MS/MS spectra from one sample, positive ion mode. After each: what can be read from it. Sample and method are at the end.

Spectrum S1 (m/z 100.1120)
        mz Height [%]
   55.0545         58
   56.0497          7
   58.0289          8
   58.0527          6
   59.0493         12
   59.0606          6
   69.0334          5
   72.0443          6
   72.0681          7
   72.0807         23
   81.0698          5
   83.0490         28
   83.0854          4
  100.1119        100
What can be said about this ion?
Ion C6H14N+, likely [M+H]+ of C6H13N; structure open. (p = 0.96). RT 0.2 min.
Peak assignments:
- m/z 100.1119 precursor
- m/z 83.0854 C6H11+ (NH3 lost)
- m/z 72.0807 C4H10N+ (C2H4 lost)
- m/z 56.0497 C3H6N+ (C3H8 lost)
- m/z 55.0545 C4H7+ (C2H7N lost)

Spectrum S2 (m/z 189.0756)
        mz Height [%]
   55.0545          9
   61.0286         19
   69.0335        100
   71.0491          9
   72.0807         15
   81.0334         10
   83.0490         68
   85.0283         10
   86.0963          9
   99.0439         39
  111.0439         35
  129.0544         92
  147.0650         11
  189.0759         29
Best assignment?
The ion is C8H13O5+. (p = 1.00). RT 0.3 min.
Peak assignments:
- m/z 189.0759 precursor
- m/z 147.0650 C6H11O4+ (C2H2O lost)
- m/z 129.0544 C6H9O3+ (C2H4O2 lost)
- m/z 111.0439 C6H7O2+ (C2H6O3 lost)
- m/z 99.0439 C5H7O2+ (C3H6O3 lost)
- m/z 85.0283 C4H5O2+
- m/z 83.0490 C5H7O+
- m/z 81.0334 C5H5O+
- m/z 71.0491 C4H7O+
- m/z 69.0335 C4H5O+
- m/z 61.0286 C2H5O2+
- m/z 55.0545 C4H7+
Chance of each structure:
- 0.08 Isosorbide-2-acetate, CC(=O)OC1COC2C(O)COC12 as [M+H]+
- 0.07 CC(=O)OC1COC(CO)C(O)C1O as [M+H-H2O]+
- 0.85 not listed

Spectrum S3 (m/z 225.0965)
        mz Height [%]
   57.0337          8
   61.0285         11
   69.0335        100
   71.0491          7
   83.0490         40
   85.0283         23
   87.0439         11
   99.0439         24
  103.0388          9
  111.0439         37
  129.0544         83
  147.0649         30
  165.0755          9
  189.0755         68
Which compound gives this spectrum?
Level 3: related to the [M+H]+ ion of Mannitol, OCC(O)C(O)C(O)C(O)CO, with +C2H2O (+42.0106 Da). Likely C8H16O7, observed as [M+H]+. Treat the relationship as a lead only. RT 0.3 min.
Peak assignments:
- m/z 189.0755 C8H13O5+ (2 H2O lost)
- m/z 165.0755 C6H13O5+ (C2H4O2 lost)
- m/z 147.0649 C6H11O4+ (C2H6O3 lost)
- m/z 129.0544 C6H9O3+ (C2H8O4 lost)
- m/z 111.0439 C6H7O2+
- m/z 103.0388 C4H7O3+
- m/z 99.0439 C5H7O2+
- m/z 87.0439 C4H7O2+
- m/z 85.0283 C4H5O2+
- m/z 83.0490 C5H7O+
- m/z 71.0491 C4H7O+
- m/z 69.0335 C4H5O+
- m/z 61.0285 C2H5O2+
- m/z 57.0337 C3H5O+

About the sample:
Source: Alternaria
Instrument: Q Exactive
Sample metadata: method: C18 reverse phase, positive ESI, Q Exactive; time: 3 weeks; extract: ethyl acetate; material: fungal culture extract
Dataset: Chemical and Genetic Fungal Diversity
